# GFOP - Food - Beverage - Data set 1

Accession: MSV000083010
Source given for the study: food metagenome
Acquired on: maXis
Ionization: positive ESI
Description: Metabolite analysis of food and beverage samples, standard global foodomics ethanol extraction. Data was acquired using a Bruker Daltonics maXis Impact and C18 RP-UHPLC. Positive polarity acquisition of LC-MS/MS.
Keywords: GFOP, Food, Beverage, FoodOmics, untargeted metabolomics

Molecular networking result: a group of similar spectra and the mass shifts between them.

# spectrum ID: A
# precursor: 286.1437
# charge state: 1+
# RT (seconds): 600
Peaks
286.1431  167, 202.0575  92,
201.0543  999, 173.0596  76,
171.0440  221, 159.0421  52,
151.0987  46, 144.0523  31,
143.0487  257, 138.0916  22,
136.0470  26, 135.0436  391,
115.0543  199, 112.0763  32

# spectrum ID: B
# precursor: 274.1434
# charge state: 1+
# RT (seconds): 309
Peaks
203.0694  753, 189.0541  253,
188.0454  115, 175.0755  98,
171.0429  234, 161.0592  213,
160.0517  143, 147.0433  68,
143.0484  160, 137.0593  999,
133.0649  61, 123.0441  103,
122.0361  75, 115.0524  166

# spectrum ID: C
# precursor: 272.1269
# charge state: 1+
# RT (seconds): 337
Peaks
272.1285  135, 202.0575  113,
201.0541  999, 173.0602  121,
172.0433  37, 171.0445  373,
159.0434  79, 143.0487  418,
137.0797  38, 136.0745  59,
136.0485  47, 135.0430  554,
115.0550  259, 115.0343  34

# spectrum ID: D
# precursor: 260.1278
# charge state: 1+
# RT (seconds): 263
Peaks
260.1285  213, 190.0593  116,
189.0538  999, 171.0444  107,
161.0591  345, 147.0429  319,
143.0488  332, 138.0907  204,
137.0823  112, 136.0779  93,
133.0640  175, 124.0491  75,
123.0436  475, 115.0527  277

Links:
A = C +CH2 (14.0168)
C = D +C (11.9991)
B = C +H2 (2.0165)

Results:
C: Putatively Piperyline (C16H17NO3, [M+H]+): O=C(C=CC=Cc1ccc2c(c1)OCO2)N1CCCC1
A: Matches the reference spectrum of Piperine. Formula C17H19NO3, ion [M+H]+, structure O=C(C=CC=Cc1ccc2c(c1)OCO2)N1CCCCC1.
D: Ion C15H18NO3+, likely [M+H]+ of C15H17NO3; structure open.
B: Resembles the [M+H]+ spectrum of Piperyline (O=C(C=CC=Cc1ccc2c(c1)OCO2)N1CCCC1, m/z 272.1281); the precursor differs by +H2. 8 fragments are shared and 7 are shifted. Ion C16H20NO3+, neutral C16H19NO3. Probably two more hydrogens (a reduced form); the site is not known. The link is tentative.
